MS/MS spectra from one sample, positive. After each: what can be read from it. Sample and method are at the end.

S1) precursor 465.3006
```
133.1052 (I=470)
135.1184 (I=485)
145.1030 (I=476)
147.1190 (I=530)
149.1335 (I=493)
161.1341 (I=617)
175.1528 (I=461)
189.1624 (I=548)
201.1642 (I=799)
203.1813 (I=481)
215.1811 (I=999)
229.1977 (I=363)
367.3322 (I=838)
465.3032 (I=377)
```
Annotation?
Likely formula C27H48O6S ([M+H-2H2O]+, ion C27H45O4S+). RT 358 s.
Structure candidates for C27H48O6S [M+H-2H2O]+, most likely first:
CC(C)C(CCC(C)C1CCC2C3C(O)CC4CC(O)CCC4(C)C3CCC12C)OS(=O)(=O)O, p=0.17
CC(CCCC(C)C1CCC2C3C(O)CC4CC(O)CCC4(C)C3CCC12C)COS(=O)(=O)O (in silico), p=0.08
something else, p=0.75
Peaks:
m/z 133.1052 C7H17S+
m/z 135.1184 C10H15+
m/z 149.1335 C11H17+
m/z 161.1341 C12H17+
m/z 175.1528 C10H23S+
m/z 201.1642 C15H21+
m/z 203.1813 C15H23+
m/z 215.1811 C16H23+
m/z 229.1977 C14H29S+
m/z 465.3032 C27H45O4S+ (precursor)

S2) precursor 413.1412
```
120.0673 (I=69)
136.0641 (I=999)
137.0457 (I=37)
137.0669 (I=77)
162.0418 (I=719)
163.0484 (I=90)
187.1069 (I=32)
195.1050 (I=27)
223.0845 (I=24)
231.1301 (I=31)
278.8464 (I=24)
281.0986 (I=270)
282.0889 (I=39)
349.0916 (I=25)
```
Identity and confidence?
Neutral formula C15H20N6O8 ([M+H]+); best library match N6-Threonylcarbamoyladenosine, SMILES CC(O)C(NC(=O)Nc1ncnc2c1ncn2C1OC(CO)C(O)C1O)C(=O)O. RT 140 s.
Peaks:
m/z 136.0641 C7H8N2O+•
m/z 162.0418 C6H4N5O+

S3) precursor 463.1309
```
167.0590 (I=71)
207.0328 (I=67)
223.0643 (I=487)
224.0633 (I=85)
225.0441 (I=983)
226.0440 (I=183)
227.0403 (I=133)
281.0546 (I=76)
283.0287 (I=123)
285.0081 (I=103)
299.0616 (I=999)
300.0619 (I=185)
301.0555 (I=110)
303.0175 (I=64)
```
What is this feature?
Composition C23H22F3N2O3S+; not identified further. RT 424 s.
Peaks:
m/z 301.0555 C16H9F2NO3+•

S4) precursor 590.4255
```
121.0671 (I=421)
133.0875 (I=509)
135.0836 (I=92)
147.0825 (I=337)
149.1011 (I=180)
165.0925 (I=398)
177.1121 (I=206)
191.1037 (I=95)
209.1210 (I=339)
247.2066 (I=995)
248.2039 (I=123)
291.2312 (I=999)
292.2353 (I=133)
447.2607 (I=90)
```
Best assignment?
Composition C31H60NO9+; not identified further. RT 393 s.
Peaks:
m/z 165.0925 C10H13O2+
m/z 209.1210 C15H15N+•
m/z 247.2066 C17H27O+
m/z 291.2312 C19H31O2+
m/z 447.2607 C22H39O9+

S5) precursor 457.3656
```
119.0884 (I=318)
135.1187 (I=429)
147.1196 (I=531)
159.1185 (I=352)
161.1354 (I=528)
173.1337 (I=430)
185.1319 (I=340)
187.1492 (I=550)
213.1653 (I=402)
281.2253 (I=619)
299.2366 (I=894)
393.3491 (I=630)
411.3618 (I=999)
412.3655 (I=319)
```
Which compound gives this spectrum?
Composition C30H49O3+; not identified further. RT 412 s.
Peaks:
m/z 159.1185 C12H15+
m/z 173.1337 C13H17+
m/z 185.1319 C14H17+
m/z 187.1492 C14H19+
m/z 213.1653 C16H21+
m/z 299.2366 C21H31O+
m/z 411.3618 C29H47O+

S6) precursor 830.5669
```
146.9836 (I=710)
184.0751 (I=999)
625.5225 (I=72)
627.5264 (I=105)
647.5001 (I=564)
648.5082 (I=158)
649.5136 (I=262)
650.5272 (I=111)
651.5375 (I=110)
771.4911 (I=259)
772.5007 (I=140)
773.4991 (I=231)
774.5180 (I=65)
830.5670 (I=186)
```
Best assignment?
Composition C46H82NNaO8P+; not identified further. RT 480 s.
Peaks:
m/z 146.9836 C4H4O4P+
m/z 648.5082 C37H72NNaO4P+
m/z 771.4911 C43H73NaO8P+
m/z 772.5007 C43H74NaO8P+•
m/z 773.4991 C42H73NNaO8P+•

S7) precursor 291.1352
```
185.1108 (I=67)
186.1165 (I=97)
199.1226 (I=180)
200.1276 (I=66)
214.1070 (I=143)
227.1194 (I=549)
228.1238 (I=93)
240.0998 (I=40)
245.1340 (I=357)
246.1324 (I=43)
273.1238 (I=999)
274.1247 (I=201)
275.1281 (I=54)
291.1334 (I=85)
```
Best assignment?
Likely formula C15H18N2O4 ([M+H]+, ion C15H19N2O4+). RT 86 s.
Peaks:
m/z 199.1226 C13H15N2+
m/z 214.1070 C10H16NO4+
m/z 227.1194 C14H15N2O+
m/z 273.1238 C15H17N2O3+
m/z 291.1334 C15H19N2O4+ (precursor)

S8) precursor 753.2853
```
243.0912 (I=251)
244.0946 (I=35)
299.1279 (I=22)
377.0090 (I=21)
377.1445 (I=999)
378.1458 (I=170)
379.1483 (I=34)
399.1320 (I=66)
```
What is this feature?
Composition C34H41N8O12+; not identified further. Likely class: Pteridines and derivatives. RT 168 s.
Peaks:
m/z 243.0912 C17H11N2+

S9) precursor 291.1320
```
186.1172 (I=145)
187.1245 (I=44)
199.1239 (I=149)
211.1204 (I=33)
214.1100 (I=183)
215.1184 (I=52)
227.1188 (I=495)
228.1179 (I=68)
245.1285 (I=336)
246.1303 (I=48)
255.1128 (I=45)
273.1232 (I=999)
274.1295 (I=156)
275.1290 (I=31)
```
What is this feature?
Likely formula C15H18N2O4 ([M+H]+, ion C15H19N2O4+). RT 217 s.
Peaks:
m/z 186.1172 C12H14N2+•
m/z 187.1245 C12H15N2+
m/z 199.1239 C13H15N2+
m/z 214.1100 C13H14N2O+•
m/z 215.1184 C13H15N2O+
m/z 227.1188 C14H15N2O+
m/z 245.1285 C14H17N2O2+
m/z 255.1128 C15H15N2O2+
m/z 273.1232 C15H17N2O3+

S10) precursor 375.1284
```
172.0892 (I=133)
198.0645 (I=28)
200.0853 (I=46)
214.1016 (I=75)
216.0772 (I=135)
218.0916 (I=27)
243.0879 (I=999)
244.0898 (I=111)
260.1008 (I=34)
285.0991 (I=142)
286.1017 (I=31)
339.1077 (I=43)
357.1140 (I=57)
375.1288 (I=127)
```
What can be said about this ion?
Likely formula C17H18N4O6 ([M+H]+, ion C17H19N4O6+). RT 173 s.
Structure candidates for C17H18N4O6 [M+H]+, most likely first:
Cc1cc2nc3c(=O)[nH]c(=O)nc-3n(CC(O)C(O)C(=O)CO)c2cc1C, p=0.27
Cc1cc2nc3c(=O)[nH]c(=O)nc-3n(CC3OC(O)C(O)C3O)c2cc1C, p=0.06
something else, p=0.67
Peaks:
m/z 172.0892 C12H12O+•
m/z 216.0772 C11H10N3O2+
m/z 243.0879 C12H11N4O2+
m/z 285.0991 C14H13N4O3+
m/z 339.1077 C17H15N4O4+
m/z 375.1288 C17H19N4O6+ (precursor)

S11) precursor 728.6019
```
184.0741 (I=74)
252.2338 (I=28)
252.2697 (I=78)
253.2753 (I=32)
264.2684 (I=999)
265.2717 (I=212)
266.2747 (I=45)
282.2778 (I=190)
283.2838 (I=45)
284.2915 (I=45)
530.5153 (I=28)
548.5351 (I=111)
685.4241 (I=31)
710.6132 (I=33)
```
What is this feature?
Level 3: HexCer 18:1;O2/18:0 | C42H81NO8 | [M+H]+. RT 543 s.
Peaks:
m/z 252.2697 C17H34N+
m/z 264.2684 C18H34N+
m/z 548.5351 C40H68+•

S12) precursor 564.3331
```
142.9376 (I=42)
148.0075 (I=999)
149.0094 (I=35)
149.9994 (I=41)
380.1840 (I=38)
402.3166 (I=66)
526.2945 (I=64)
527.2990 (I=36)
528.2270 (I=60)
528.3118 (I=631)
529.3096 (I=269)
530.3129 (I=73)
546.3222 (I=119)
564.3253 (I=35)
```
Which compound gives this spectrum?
Likely formula C29H51NO6S ([M+Na]+, ion C29H51NNaO6S+). RT 323 s.
Peaks:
m/z 148.0075 C4H6NO3S+
m/z 149.9994 C5H5NNaOS+
m/z 546.3222 C29H49NNaO5S+

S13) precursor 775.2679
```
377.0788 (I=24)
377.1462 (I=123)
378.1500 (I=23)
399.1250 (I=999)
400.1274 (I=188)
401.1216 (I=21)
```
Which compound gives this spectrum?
Composition C34H40N8NaO12+; not identified further. RT 167 s.

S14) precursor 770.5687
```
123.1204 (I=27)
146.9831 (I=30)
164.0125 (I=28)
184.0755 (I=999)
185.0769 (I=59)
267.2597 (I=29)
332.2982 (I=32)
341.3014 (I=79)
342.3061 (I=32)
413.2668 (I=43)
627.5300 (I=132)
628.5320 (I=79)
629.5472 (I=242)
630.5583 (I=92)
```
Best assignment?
Composition C43H81NO8P+; not identified further. RT 489 s.
Peaks:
m/z 184.0755 C12H10NO+
m/z 413.2668 C19H42O7P+
m/z 628.5320 C40H70NO4+
m/z 630.5583 C37H77NO4P+

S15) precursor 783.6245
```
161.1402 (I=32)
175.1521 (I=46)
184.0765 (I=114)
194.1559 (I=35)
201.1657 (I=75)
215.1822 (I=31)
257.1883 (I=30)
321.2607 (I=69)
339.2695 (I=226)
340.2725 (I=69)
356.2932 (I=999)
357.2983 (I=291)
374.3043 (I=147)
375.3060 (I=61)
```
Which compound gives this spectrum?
Composition C48H83N2O6+; not identified further. RT 306 s.
Structure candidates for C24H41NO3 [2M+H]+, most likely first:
CC(CCC(N)=O)C1CCC2C3CC(O)C4CC(O)CCC4(C)C3CCC12C (in silico), p=0.17
CC(CCC(N)=O)C1CCC2C3C(O)CC4CC(O)CCC4(C)C3CCC12C, p=0.14
something else, p=0.69
Peaks:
m/z 184.0765 C12H10NO+
m/z 201.1657 C15H21+
m/z 321.2607 C24H33+
m/z 339.2695 C24H35O+

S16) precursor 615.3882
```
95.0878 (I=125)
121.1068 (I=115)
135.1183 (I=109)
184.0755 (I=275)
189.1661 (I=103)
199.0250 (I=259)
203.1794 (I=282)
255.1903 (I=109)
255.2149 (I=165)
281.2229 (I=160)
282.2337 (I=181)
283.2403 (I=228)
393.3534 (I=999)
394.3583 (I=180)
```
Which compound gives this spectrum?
Composition C36H55O8+; not identified further. RT 413 s.
Peaks:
m/z 135.1183 C10H15+
m/z 199.0250 C8H7O6+
m/z 203.1794 C15H23+
m/z 282.2337 C21H30+•
m/z 393.3534 C29H45+

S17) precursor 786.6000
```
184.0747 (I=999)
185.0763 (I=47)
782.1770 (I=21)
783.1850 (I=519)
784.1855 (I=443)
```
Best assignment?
[M+H]+ of PC 36:2, C44H84NO8P (rule-based lipid annotation). RT 533 s.
Peaks:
m/z 184.0747 C5H15NO4P+

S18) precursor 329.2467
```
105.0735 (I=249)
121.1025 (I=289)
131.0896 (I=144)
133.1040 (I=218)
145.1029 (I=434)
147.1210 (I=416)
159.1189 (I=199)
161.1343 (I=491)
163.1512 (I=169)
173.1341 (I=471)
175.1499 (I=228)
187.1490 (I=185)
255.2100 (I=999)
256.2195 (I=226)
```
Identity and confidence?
Composition C22H33O2+; not identified further. Likely class: Steroids and steroid derivatives. RT 305 s.
Peaks:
m/z 121.1025 C9H13+
m/z 161.1343 C12H17+
m/z 173.1341 C13H17+
m/z 175.1499 C13H19+
m/z 187.1490 C14H19+
m/z 255.2100 C19H27+
m/z 256.2195 C19H28+•

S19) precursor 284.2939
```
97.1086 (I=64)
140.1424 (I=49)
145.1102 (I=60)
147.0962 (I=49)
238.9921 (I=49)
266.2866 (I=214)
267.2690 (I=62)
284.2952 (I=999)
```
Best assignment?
Likely formula C18H37NO ([M+H]+, ion C18H38NO+). RT 495 s.
Peaks:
m/z 266.2866 C18H36N+
m/z 267.2690 C18H35O+
m/z 284.2952 C18H38NO+ (precursor)

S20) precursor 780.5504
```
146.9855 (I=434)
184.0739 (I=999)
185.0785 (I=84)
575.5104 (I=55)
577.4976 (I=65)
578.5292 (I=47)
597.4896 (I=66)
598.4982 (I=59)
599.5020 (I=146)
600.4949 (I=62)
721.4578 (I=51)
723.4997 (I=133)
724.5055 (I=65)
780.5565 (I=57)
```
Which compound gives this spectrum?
[M+H]+ of PC 36:5, C44H78NO8P. RT 547 s.
Peaks:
m/z 146.9855 C4H4O4P+
m/z 184.0739 C5H15NO4P+
m/z 599.5020 C39H67O4+
m/z 723.4997 C41H72O8P+
m/z 780.5565 C44H79NO8P+ (precursor)

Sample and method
Source given for the study: animalia
Mass spectrometer: maXis
Preparation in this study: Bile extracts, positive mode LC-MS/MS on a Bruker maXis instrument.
Material: bile
Method: positive mode LC-MS/MS, maXis
Project: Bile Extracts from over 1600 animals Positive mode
Keywords: Bile Acids, Animals, Bile Salts
